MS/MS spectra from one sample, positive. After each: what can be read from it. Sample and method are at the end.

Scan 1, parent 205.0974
188.071 100 C11H10NO2+ loss of NH3
118.065 88 C8H8N+ loss of C3H5NO2
146.060 54 C9H8NO+ loss of C2H5NO
143.073 28 C10H9N+•
132.081 20 C9H10N+ loss of C2H3NO2
115.054 14 C9H7+ loss of C2H6N2O2
159.092 11 C10H11N2+ tryptophan immonium
130.065 10 C9H8N+ indolylmethyl (quinolinium)
170.060 9 C11H8NO+ loss of H2O + NH3
Interpretation: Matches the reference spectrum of Tryptophan. Formula C11H12N2O2, ion [M+H]+, structure c1cccc2[nH]cc(CC(N)C(=O)O)c12. Compound class: Organoheterocyclic compounds > Indoles and derivatives. It comes off at 1.1 min.

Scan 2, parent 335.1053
335.106 100 C16H19N2O4S+ precursor
289.100 24 C15H17N2O2S+ loss of CH2O2
128.053 17 C6H10NS+
91.054 13 C7H7+
159.091 13 C10H11N2+ loss of C6H8O4S
176.071 9 C10H10NO2+ loss of C6H9NO2S
173.050 5
243.095 5
114.037 5 C5H8NS+
190.056 4
126.037 3
81.044 3 C4H5N2+
100.039 2
245.111 2
Interpretation: Tentative: Penicillin G (C16H18N2O4S, [M+H]+), CC1(C)SC2C(NC(=O)Cc3ccccc3)C(=O)N2C1C(=O)O, or a close isomer. It comes off at 3.9 min.

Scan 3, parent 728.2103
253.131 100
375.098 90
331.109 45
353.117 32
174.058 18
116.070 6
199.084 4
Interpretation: Not annotated. It comes off at 4.9 min.

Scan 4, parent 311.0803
311.081 100 C12H15N4O4S+ precursor
156.077 73 C6H10N3O2+ loss of C6H5NO2S
108.044 53 C6H6NO+
92.049 34 C6H6N+
154.061 9 C6H8N3O2+ loss of C6H7NO2S
173.059 6
127.050 4 C5H7N2O2+ loss of C7H8N2O2S
Interpretation: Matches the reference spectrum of Sulfadimethoxine. Formula C12H14N4O4S, ion [M+H]+, structure COc1cc(NS(=O)(=O)c2ccc(N)cc2)nc(OC)n1. (Benzene and substituted derivatives). It comes off at 6.1 min.

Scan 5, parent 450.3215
414.300 100 C26H40NO3+ loss of 2 H2O
432.311 23 C26H42NO4+ loss of H2O
201.164 20 C15H21+
339.269 14 C24H35O+ loss of C2H9NO4
215.180 13 C16H23+
321.258 13 C24H33+ loss of C2H11NO5
158.081 12 C7H12NO3+
76.039 12 C2H6NO2+
147.117 11 C11H15+
133.101 11 C10H13+
121.101 10 C9H13+
175.149 10 C13H19+
161.133 10 C12H17+
107.085 10 C8H11+
Interpretation: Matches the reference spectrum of Glycoursodeoxycholic acid. Formula C26H43NO5, ion [M+H]+, structure CC(CCC(=O)NCC(=O)O)C1CCC2C3C(O)CC4CC(O)CCC4(C)C3CCC12C. The isomer glycodeoxycholic acid (CC(CCC(=O)NCC(=O)O)C1CCC2C3CCC4CC(O)CCC4(C)C3CC(O)C12C) fits about as well. It comes off at 9.3 min.

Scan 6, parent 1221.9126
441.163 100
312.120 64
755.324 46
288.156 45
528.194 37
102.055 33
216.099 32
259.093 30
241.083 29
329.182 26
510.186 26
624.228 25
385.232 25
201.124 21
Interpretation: No confident match or formula. It comes off at 10.5 min.

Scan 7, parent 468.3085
184.074 100
104.107 57 C5H14NO+
468.309 56 C22H47NO7P+ precursor
86.096 22 C5H12N+
125.000 17 C2H6O4P+
185.077 5
Interpretation: Lipid: LPC 14:0 (C22H46NO7P, [M+H]+). It comes off at 10.5 min.

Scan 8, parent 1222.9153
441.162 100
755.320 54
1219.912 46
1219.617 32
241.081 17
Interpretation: Unassigned. It comes off at 10.7 min.

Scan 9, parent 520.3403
184.074 100
520.340 61 C26H51NO7P+ precursor
104.107 49 C5H14NO+
86.096 16 C5H12N+
125.000 13 C2H6O4P+
Interpretation: Lipid: LPC 18:2 (C26H50NO7P, [M+H]+). It comes off at 11.3 min.

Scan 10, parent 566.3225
184.074 100
104.107 89 C5H14NO+
566.321 71 C28H50NNaO7P+ precursor
86.096 27 C5H12N+
146.982 19 C2H5NaO4P+
507.249 17 C25H41NaO7P+ loss of C3H9N
125.000 13
105.111 4
Interpretation: Composition C28H50NNaO7P+; not identified further. Class: Glycerophospholipids. (p = 0.98). It comes off at 11.4 min.

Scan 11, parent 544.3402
184.074 100
544.340 91 C28H51NO7P+ precursor
104.107 58 C5H14NO+
86.096 21 C5H12N+
125.000 18 C2H6O4P+
185.077 7
166.063 6 C5H13NO3P+
Interpretation: [M+H]+ of LPC 20:4, C28H50NO7P (rule-based lipid annotation). The chain is known only by its carbons and double bonds. It comes off at 11.4 min.

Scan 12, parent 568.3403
184.073 100
104.107 55 C5H14NO+
568.340 52 C30H51NO7P+ precursor
86.096 20 C5H12N+
125.000 14 C2H6O4P+
185.077 6
166.063 4 C5H13NO3P+
566.321 4
Interpretation: [M+H]+ of LPC 22:6, C30H50NO7P (rule-based lipid annotation). Double-bond position and branching are not determined. It comes off at 11.4 min.

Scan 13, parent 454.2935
313.274 100 C19H37O3+ loss of C2H8NO4P
454.293 32 C21H45NO7P+ precursor
436.283 17 C21H43NO6P+ loss of H2O
282.280 16 C18H36NO+ loss of C3H9O6P
393.239 8 C19H38O6P+ loss of C2H7NO
85.101 8 C6H13+
98.984 7 H4O4P+
216.065 6
155.011 5 C3H8O5P+
Interpretation: LPE 16:0, C21H44NO7P, [M+H]+; lysophosphatidylethanolamine by its class-specific fragments. The spectrum gives chain length, not branching or attachment site. It comes off at 11.6 min.

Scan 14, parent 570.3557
184.074 100
570.355 54 C30H53NO7P+ precursor
104.107 49 C5H14NO+
86.096 18 C5H12N+
125.000 14 C2H6O4P+
185.077 6
166.063 4 C5H13NO3P+
Interpretation: Fragments are those of a lysophosphatidylcholine. Mass fits LPC 22:5, C30H52NO7P, as [M+H]+. Double-bond position and branching are not determined. It comes off at 11.7 min.

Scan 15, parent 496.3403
496.341 100 C24H51NO7P+ precursor
184.074 89
104.107 56 C5H14NO+
86.096 20 C5H12N+
125.000 19 C2H6O4P+
185.077 7
166.063 6 C5H13NO3P+
478.329 5 C24H49NO6P+ loss of H2O
313.274 5 C19H37O3+ loss of C5H14NO4P
105.110 4
Interpretation: Lipid: LPC 16:0 (C24H50NO7P, [M+H]+). The spectrum gives chain length, not branching or attachment site. It comes off at 11.7 min.

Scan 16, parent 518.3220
518.321 100 C24H50NNaO7P+ precursor
104.107 80 C5H14NO+
146.982 25 C2H5NaO4P+
459.248 24 C21H41NaO7P+ loss of C3H9N
313.274 18 C19H37O3+
86.096 15 C5H12N+
Interpretation: [M+Na]+ of LPC 16:0, C24H50NO7P; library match, given at the level the spectrum supports. Class: lysophosphatidylcholine. It comes off at 11.7 min.

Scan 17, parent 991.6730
496.340 100 C24H51NO7P+
184.073 66
991.671 54 C48H101N2O14P2+ precursor
104.107 47 C5H14NO+
497.343 25
478.329 8 C24H49NO6P+
Interpretation: Composition C48H101N2O14P2+; not identified further. Class: Glycerophospholipids. (p = 0.98). It comes off at 11.8 min.

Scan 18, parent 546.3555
184.074 100
104.107 49 C5H14NO+
546.355 49 C28H53NO7P+ precursor
86.096 17 C5H12N+
125.000 13 C2H6O4P+
185.077 5
Interpretation: Fragments are those of a lysophosphatidylcholine. Mass fits LPC 20:3, C28H52NO7P, as [M+H]+. The chain is known only by its carbons and double bonds. It comes off at 11.8 min.

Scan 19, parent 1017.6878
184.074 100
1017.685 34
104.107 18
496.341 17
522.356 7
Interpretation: No confident match or formula. It comes off at 11.9 min.

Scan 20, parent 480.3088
339.290 100 C21H39O3+ loss of C2H8NO4P
480.309 60 C23H47NO7P+ precursor
104.107 21 C5H14NO+
462.298 20 C23H45NO6P+ loss of H2O
184.074 14
95.086 7 C7H11+
125.000 7 C2H6O4P+
83.086 7 C6H11+
216.064 6 C5H15NO6P+
121.101 5 C9H13+
Interpretation: Composition C23H47NO7P+; not identified further. Class: Glycerophospholipids. (p = 1.00). It comes off at 12.0 min.

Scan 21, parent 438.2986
438.298 100 C21H45NO6P+ precursor
266.285 68 C18H36N+ loss of C3H9O6P
284.295 21 C18H38NO+ loss of C3H7O5P
84.081 9 C5H10N+
155.011 9 C3H8O5P+
98.984 5 H4O4P+
Interpretation: C21H44NO6P, seen as [M+H]+: LPE O-16:1. The chain is known only by its carbons and double bonds. It comes off at 12.0 min.

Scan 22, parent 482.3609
104.107 100 C5H14NO+
482.360 66 C24H53NO6P+ precursor
184.074 46
125.000 24 C2H6O4P+
86.096 24 C5H12N+
166.063 7 C5H13NO3P+
339.289 7
105.110 5
Interpretation: C24H52NO6P, seen as [M+H]+: LPC O-16:0. The spectrum gives chain length, not branching or attachment site. It comes off at 12.0 min.

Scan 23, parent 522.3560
522.356 100 C26H53NO7P+ precursor
184.074 92
104.107 54 C5H14NO+
86.096 19 C5H12N+
125.000 17 C2H6O4P+
185.077 7
166.063 6 C5H13NO3P+
Interpretation: Level 3: LPC 18:1 | C26H52NO7P | [M+H]+. The chain is known only by its carbons and double bonds. It comes off at 12.1 min.

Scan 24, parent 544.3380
544.338 100 C26H52NNaO7P+ precursor
104.107 92 C5H14NO+
184.074 46
146.982 28 C2H5NaO4P+
485.264 23 C23H43NaO7P+ loss of C3H9N
86.096 21 C5H12N+
125.000 5
Interpretation: Tentative: LPC 18:1 (C26H52NO7P, [M+Na]+). (lysophosphatidylcholine). It comes off at 12.1 min.

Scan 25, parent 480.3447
104.107 100 C5H14NO+
480.345 99 C24H51NO6P+ precursor
184.074 61
125.000 51 C2H6O4P+
86.096 41 C5H12N+
166.063 14 C5H13NO3P+
240.100 8 C8H19NO5P+
339.291 7
Interpretation: Likely formula C24H50NO6P ([M+H]+, ion C24H51NO6P+). (p = 0.97). It comes off at 12.1 min.

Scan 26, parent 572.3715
184.074 100
104.107 49 C5H14NO+
572.371 42 C30H55NO7P+ precursor
86.096 15 C5H12N+
125.000 12 C2H6O4P+
185.077 6
Interpretation: LPC 22:4, C30H54NO7P, [M+H]+; lysophosphatidylcholine by its class-specific fragments. Double-bond position and branching are not determined. It comes off at 12.3 min.

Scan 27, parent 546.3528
546.353 100 C26H54NNaO7P+ precursor
104.107 77 C5H14NO+
146.982 28 C2H5NaO4P+
487.280 23 C23H45NaO7P+ loss of C3H9N
341.305 16 C21H41O3+
86.096 15 C5H12N+
Interpretation: LPC 18:0, C26H54NO7P, [M+Na]+ (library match). The spectrum gives chain length, not branching or attachment site. It comes off at 13.0 min.

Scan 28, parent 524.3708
524.371 100 C26H55NO7P+ precursor
184.074 91
104.107 54 C5H14NO+
86.096 19 C5H12N+
125.000 16 C2H6O4P+
185.077 7
166.063 6 C5H13NO3P+
341.305 4 C21H41O3+ loss of C5H14NO4P
Interpretation: lysophosphatidylcholine; LPC 18:0; C26H54NO7P; [M+H]+. It comes off at 13.0 min.

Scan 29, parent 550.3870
184.073 100
104.107 50 C5H14NO+
550.386 39 C28H57NO7P+ precursor
86.096 16 C5H12N+
125.000 12 C2H6O4P+
Interpretation: [M+H]+ of LPC 20:1, C28H56NO7P (rule-based lipid annotation). The chain is known only by its carbons and double bonds. It comes off at 13.3 min.

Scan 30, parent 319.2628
319.263 100 C21H35O2+ precursor
93.069 37 C7H9+
121.101 28 C9H13+ loss of C12H22O2
105.070 25 C8H9+
287.237 24 C20H31O+ loss of CH4O
119.085 24 C9H11+
107.085 24 C8H11+
81.069 21 C6H9+
95.085 21 C7H11+
91.054 18 C7H7+
133.101 18 C10H13+ loss of C11H22O2
147.117 16 C11H15+ loss of C10H20O2
135.117 12 C10H15+ loss of C11H20O2
161.132 10 C12H17+ loss of C9H18O2
Interpretation: Composition C21H35O2+; not identified further. (p = 1.00). It comes off at 17.0 min.

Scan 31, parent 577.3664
160.043 100 C6H10NO2S+
217.064 87
577.365 65 C32H53N2O5S+ precursor
220.043 44 C11H10NO2S+
335.106 21 C16H19N2O4S+
114.037 19 C5H8NS+
202.032 16 C11H8NOS+
91.054 15 C7H7+
203.081 15 C11H11N2O2+
116.070 14 C5H10NO2+
176.071 13 C10H10NO2+
76.039 9 C2H6NO2+
218.067 9
172.042 8 C7H10NO2S+
Interpretation: Likely formula C32H52N2O5S ([M+H]+, ion C32H53N2O5S+). (p = 0.93). It comes off at 17.4 min.
Possible structures for C32H52N2O5S [M+H]+ (probability): CCCCCCCCCCCCCCCCOC(=O)C(NC(=O)Cc1ccccc1)C1NC(C(=O)O)C(C)(C)S1 (in silico) (22%); other (78%)

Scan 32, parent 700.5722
184.073 100
264.269 37 C18H34N+
682.560 7 C40H76NO7+ loss of H2O
282.280 6 C18H36NO+
252.269 5 C17H34N+
86.096 5
185.076 4
125.000 4
Interpretation: Lipid: HexCer 18:1;O2/16:0 (C40H77NO8, [M+H]+). Double-bond positions are not determined. It comes off at 19.3 min.

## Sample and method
Sample origin: Mus musculus
Mass spectrometer: impact II
Preparation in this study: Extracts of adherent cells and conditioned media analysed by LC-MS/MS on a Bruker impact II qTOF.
Material: cells
Treatment: exposed to B. thailandensis
Time: 24 h post exposure
Strain: LA-4
Dataset: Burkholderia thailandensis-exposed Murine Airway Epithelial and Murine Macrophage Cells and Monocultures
